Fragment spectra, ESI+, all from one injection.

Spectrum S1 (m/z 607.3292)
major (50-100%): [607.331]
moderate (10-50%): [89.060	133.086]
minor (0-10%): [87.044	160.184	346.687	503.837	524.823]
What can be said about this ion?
Ion C27H52NaO13+, likely [M+Na]+ of C27H52O13; structure open. This ion alone may not settle the call. tR 4.1 min.
Fragment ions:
  607.331 = precursor
  133.086 = C6H13O3+
  89.060 = C4H9O2+
  87.044 = C4H7O2+

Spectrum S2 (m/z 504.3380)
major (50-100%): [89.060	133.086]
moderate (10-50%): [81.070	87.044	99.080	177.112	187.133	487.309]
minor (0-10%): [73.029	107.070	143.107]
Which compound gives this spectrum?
Ion C22H50NO11+, likely [M+NH4]+ of C22H46O11; structure open. Class: Organooxygen compounds. tR 3.2 min.
Fragment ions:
  187.133 = C10H19O3+
  177.112 = C8H17O4+
  143.107 = C8H15O2+
  133.086 = C6H13O3+
  107.070 = C4H11O3+
  99.080 = C6H11O+
  89.060 = C4H9O2+
  87.044 = C4H7O2+
  81.070 = C6H9+
  73.029 = C3H5O2+

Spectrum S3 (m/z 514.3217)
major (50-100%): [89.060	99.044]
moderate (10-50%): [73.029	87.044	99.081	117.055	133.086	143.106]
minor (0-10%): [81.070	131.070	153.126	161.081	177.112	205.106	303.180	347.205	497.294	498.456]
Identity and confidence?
Ion C23H48NO11+, likely [M+NH4]+ of C23H44O11; structure open. tR 3.9 min.
Fragment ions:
  205.106 = C9H17O5+
  177.112 = C8H17O4+
  161.081 = C7H13O4+
  143.106 = C8H15O2+
  133.086 = C6H13O3+
  131.070 = C6H11O3+
  117.055 = C5H9O3+
  99.081 = C6H11O+
  99.044 = C5H7O2+
  89.060 = C4H9O2+
  87.044 = C4H7O2+
  81.070 = C6H9+
  73.029 = C3H5O2+

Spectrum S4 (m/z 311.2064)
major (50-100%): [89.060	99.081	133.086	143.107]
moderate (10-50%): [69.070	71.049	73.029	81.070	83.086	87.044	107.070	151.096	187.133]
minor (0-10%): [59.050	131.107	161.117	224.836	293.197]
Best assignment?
Ion C14H31O7+, likely [M+H]+ of C14H30O7; structure open. Class: Organooxygen compounds. tR 2.8 min.
Candidates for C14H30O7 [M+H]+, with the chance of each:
  CCC(CO)(COCCO)COCCOCCOCCO (in silico) (16%)
  CCC(CO)(CO)COCCOCCOCCOCCO (7%)
  other (77%)
Fragment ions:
  161.117 = C8H17O3+
  151.096 = C6H15O4+
  143.107 = C8H15O2+
  133.086 = C6H13O3+
  131.107 = C7H15O2+
  107.070 = C4H11O3+
  99.081 = C6H11O+
  89.060 = C4H9O2+
  87.044 = C4H7O2+
  83.086 = C6H11+
  81.070 = C6H9+
  73.029 = C3H5O2+
  71.049 = C4H7O+
  69.070 = C5H9+
  59.050 = C3H7O+

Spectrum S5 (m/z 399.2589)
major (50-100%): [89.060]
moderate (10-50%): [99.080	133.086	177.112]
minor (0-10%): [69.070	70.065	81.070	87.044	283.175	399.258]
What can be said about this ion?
Ion C18H39O9+, likely [M+H]+ of C18H38O9; structure open. tR 2.9 min.
Candidates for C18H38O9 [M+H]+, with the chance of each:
  CCC(CO)(COCCOCCOCCO)COCCOCCOCCO (in silico) (8%)
  CCC(COCCOCCO)(COCCOCCO)COCCOCCO (5%)
  other (87%)
Fragment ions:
  399.258 = precursor
  283.175 = C12H27O7+
  177.112 = C8H17O4+
  133.086 = C6H13O3+
  99.080 = C6H11O+
  89.060 = C4H9O2+
  87.044 = C4H7O2+
  81.070 = C6H9+
  69.070 = C5H9+

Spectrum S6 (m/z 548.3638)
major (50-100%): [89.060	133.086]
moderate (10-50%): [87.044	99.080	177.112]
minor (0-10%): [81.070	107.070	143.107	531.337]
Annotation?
Level 3: related to the [M+NH4]+ ion of undecaethylene glycol, OCCOCCOCCOCCOCCOCCOCCOCCOCCOCCOCCO, with +C2H4 (+28.0313 Da). So [M+NH4]+ of C24H50O12. The scaffold is a hypothesis. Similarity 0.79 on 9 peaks. tR 3.3 min.
Fragment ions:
  531.337 = C24H51O12+ (NH3 lost)
  177.112 = C8H17O4+
  133.086 = C6H13O3+
  89.060 = C4H9O2+
  87.044 = C4H7O2+

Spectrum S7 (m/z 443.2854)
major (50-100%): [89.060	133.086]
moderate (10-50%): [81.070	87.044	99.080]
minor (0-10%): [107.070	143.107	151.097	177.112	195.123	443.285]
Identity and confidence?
Ion C20H43O10+, likely [M+H]+ of C20H42O10; structure open. Class: Organooxygen compounds. tR 3.2 min.
Candidates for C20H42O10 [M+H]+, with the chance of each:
  CCC(CO)(COCCOCCOCCO)COCCOCCOCCOCCO (in silico) (8%)
  CCC(COCCOCCO)(COCCOCCO)COCCOCCOCCO (7%)
  CCC(O)COCCOCCOCCOCCOCCOCCOCCOCCO (4%)
  OCCOCCOCCOCCOCCCCC(O)COCCOCCOCCO (in silico) (3%)
  other (78%)
Fragment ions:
  443.285 = precursor
  195.123 = C8H19O5+
  177.112 = C8H17O4+
  151.097 = C6H15O4+
  143.107 = C8H15O2+
  133.086 = C6H13O3+
  107.070 = C4H11O3+
  99.080 = C6H11O+
  89.060 = C4H9O2+
  87.044 = C4H7O2+
  81.070 = C6H9+

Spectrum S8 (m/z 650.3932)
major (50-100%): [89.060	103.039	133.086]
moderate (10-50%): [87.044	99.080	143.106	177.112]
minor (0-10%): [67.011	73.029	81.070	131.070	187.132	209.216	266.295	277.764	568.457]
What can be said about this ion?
Ion C28H60NO15+, likely [M+NH4]+ of C28H56O15; structure open. tR 3.6 min.
Fragment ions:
  187.132 = C10H19O3+
  177.112 = C8H17O4+
  143.106 = C8H15O2+
  133.086 = C6H13O3+
  131.070 = C6H11O3+
  103.039 = C4H7O3+
  99.080 = C6H11O+
  89.060 = C4H9O2+
  87.044 = C4H7O2+
  81.070 = C6H9+
  73.029 = C3H5O2+

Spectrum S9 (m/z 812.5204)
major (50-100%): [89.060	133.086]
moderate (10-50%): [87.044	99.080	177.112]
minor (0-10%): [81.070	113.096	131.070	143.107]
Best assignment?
Ion C36H78NO18+, likely [M+NH4]+ of C36H74O18; structure open. Class: Organooxygen compounds. tR 3.8 min.
Candidates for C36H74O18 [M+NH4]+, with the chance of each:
  CCC(COCCOCCOCCOCCOCCO)(COCCOCCOCCOCCOCCO)COCCOCCOCCOCCOCCO (30%)
  CCC(COCCOCCOCCOCCO)(COCCOCCOCCOCCO)COCCOCCOCCOCCOCCOCCOCCO (in silico) (5%)
  CCC(CO)(COCCOCCOCCOCCOCCOCCOCCO)COCCOCCOCCOCCOCCOCCOCCOCCO (in silico) (4%)
  other (61%)
Fragment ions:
  177.112 = C8H17O4+
  143.107 = C8H15O2+
  133.086 = C6H13O3+
  131.070 = C6H11O3+
  113.096 = C7H13O+
  99.080 = C6H11O+
  89.060 = C4H9O2+
  87.044 = C4H7O2+
  81.070 = C6H9+

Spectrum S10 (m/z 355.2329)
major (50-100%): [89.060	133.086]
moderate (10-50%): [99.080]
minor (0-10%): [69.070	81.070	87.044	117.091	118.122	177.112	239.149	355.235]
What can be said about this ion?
Ion C16H35O8+, likely [M+H]+ of C16H34O8; structure open. Class: Organooxygen compounds. tR 2.8 min.
Candidates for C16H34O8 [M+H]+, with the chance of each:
  CCC(CO)(COCCOCCO)COCCOCCOCCO (in silico) (15%)
  other (85%)
Fragment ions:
  355.235 = precursor
  239.149 = C10H23O6+
  177.112 = C8H17O4+
  133.086 = C6H13O3+
  117.091 = C6H13O2+
  99.080 = C6H11O+
  89.060 = C4H9O2+
  87.044 = C4H7O2+
  81.070 = C6H9+
  69.070 = C5H9+

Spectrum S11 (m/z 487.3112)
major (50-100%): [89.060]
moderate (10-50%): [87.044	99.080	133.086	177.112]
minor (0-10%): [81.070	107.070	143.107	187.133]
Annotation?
Ion formula C22H47O11+; adduct and structure open. Class: Organooxygen compounds. tR 3.2 min.
Fragment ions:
  187.133 = C10H19O3+
  177.112 = C8H17O4+
  143.107 = C8H15O2+
  133.086 = C6H13O3+
  107.070 = C4H11O3+
  99.080 = C6H11O+
  89.060 = C4H9O2+
  87.044 = C4H7O2+
  81.070 = C6H9+

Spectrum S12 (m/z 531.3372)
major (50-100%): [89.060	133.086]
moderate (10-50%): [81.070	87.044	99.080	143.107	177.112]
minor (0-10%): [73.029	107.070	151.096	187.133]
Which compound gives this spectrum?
Ion formula C24H51O12+; adduct and structure open. tR 3.4 min.
Fragment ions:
  187.133 = C10H19O3+
  177.112 = C8H17O4+
  151.096 = C6H15O4+
  143.107 = C8H15O2+
  133.086 = C6H13O3+
  107.070 = C4H11O3+
  99.080 = C6H11O+
  89.060 = C4H9O2+
  87.044 = C4H7O2+
  81.070 = C6H9+
  73.029 = C3H5O2+

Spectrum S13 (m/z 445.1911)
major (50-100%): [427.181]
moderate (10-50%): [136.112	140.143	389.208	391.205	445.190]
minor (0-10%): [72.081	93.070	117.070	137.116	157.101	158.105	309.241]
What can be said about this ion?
C30H25N2O2+ fits the precursor and fragments; [M+H]+ of C30H24N2O2. Structure not assigned. tR 4.0 min.
Fragment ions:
  445.190 = precursor
  427.181 = C30H23N2O+ (H2O lost)
  157.101 = C12H13+
  136.112 = C9H14N+
  117.070 = C9H9+
  93.070 = C7H9+
  72.081 = C4H10N+

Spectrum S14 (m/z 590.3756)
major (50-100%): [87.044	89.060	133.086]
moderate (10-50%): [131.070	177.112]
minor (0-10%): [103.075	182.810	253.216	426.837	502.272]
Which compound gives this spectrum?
Ion C26H56NO13+, likely [M+NH4]+ of C26H52O13; structure open. tR 3.6 min.
Candidates, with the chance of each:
  CC(C)(C)OC(=O)COCCOCCOCCOCCOCCOCCOCCOCCOCCOCCO as [M+NH4]+ (19%)
  NCCOCCOCCOCCOCCOCCOCCOCCOCCOCCOCCOCCOCCO as [M+H]+ (7%)
  CCOCCOCCOCCOCCOCCOCCOCCOCCOCCOCCOCCC(=O)OC as [M+NH4]+ (5%)
  OCCOCCOCCOCCOCCOCCNCCOCCOCCOCCOCCOCCOCCO as [M+H]+ (4%)
  C1COCCOCCOCCOCCOCCOCCOCCOCCOCCOCCOCCOCCO1 as [M+NH4]+ (4%)
  other (61%)
Fragment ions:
  253.216 = C16H29O2+
  177.112 = C8H17O4+
  133.086 = C6H13O3+
  131.070 = C6H11O3+
  103.075 = C5H11O2+
  89.060 = C4H9O2+
  87.044 = C4H7O2+

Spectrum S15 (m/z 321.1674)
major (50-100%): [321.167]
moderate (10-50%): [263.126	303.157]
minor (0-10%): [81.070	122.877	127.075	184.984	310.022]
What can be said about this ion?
Ion C16H26NaO5+, likely [M+Na]+ of C16H26O5; structure open. tR 3.7 min.
Fragment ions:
  321.167 = precursor
  303.157 = C16H24NaO4+ (H2O lost)
  263.126 = C13H20NaO4+ (C3H6O lost)
  127.075 = C7H11O2+
  81.070 = C6H9+

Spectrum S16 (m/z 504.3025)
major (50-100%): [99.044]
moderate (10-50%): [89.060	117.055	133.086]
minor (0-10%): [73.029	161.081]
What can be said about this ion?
Ion C21H46NO12+, likely [M+NH4]+ of C21H42O12; structure open. Class: Carboxylic acids and derivatives. tR 2.9 min.
Candidates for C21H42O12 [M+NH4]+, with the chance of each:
  O=C(O)CCOCCOCCOCCOCCOCCOCCOCCOCCOCCO (26%)
  O=C(CCOCCOCCOCCOCCOCCOCCOCCOCCO)OCCO (in silico) (7%)
  other (67%)
Fragment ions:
  161.081 = C7H13O4+
  133.086 = C6H13O3+
  117.055 = C5H9O3+
  99.044 = C5H7O2+
  89.060 = C4H9O2+
  73.029 = C3H5O2+

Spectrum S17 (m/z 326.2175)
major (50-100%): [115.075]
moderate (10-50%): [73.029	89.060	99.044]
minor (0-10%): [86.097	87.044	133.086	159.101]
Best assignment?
Ion C14H32NO7+, likely [M+NH4]+ of C14H28O7; structure open. tR 2.7 min.
Candidates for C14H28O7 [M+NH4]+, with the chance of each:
  CC(=O)CCOCCOCCOCCOCCOCCO (41%)
  C=COCCOCCOCCOCCOCCOCCO (26%)
  CCCC(=O)OCCOCCOCCOCCOCCO (3%)
  other (30%)
Fragment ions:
  159.101 = C8H15O3+
  133.086 = C6H13O3+
  115.075 = C6H11O2+
  99.044 = C5H7O2+
  89.060 = C4H9O2+
  87.044 = C4H7O2+
  73.029 = C3H5O2+

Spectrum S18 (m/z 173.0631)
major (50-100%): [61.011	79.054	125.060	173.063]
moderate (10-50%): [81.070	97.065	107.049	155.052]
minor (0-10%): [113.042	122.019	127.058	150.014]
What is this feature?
Ion formula C8H13O2S+; adduct and structure open. tR 2.6 min.
Fragment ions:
  173.063 = precursor
  155.052 = C8H11OS+ (H2O lost)
  127.058 = C7H11S+ (CH2O2 lost)
  125.060 = C7H9O2+ (CH4S lost)
  113.042 = C6H9S+ (C2H4O2 lost)
  107.049 = C7H7O+ (CH6OS lost)
  97.065 = C6H9O+ (C2H4OS lost)
  81.070 = C6H9+ (C2H4O2S lost)
  79.054 = C6H7+ (C2H6O2S lost)
  61.011 = C2H5S+

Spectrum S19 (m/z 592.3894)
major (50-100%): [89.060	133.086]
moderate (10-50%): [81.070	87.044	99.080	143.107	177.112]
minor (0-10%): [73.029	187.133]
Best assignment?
Ion C26H58NO13+, likely [M+NH4]+ of C26H54O13; structure open. Class: Organooxygen compounds. tR 3.4 min.
Fragment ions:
  187.133 = C10H19O3+
  177.112 = C8H17O4+
  143.107 = C8H15O2+
  133.086 = C6H13O3+
  99.080 = C6H11O+
  89.060 = C4H9O2+
  87.044 = C4H7O2+
  81.070 = C6H9+
  73.029 = C3H5O2+

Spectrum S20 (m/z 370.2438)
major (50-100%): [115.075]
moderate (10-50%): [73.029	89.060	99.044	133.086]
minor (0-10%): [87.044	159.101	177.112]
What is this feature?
Ion C16H36NO8+, likely [M+NH4]+ of C16H32O8; structure open. tR 2.8 min.
Fragment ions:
  177.112 = C8H17O4+
  159.101 = C8H15O3+
  133.086 = C6H13O3+
  115.075 = C6H11O2+
  99.044 = C5H7O2+
  89.060 = C4H9O2+
  87.044 = C4H7O2+
  73.029 = C3H5O2+

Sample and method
Source given for the study: environmental samples
Instrument: Q Exactive
Preparation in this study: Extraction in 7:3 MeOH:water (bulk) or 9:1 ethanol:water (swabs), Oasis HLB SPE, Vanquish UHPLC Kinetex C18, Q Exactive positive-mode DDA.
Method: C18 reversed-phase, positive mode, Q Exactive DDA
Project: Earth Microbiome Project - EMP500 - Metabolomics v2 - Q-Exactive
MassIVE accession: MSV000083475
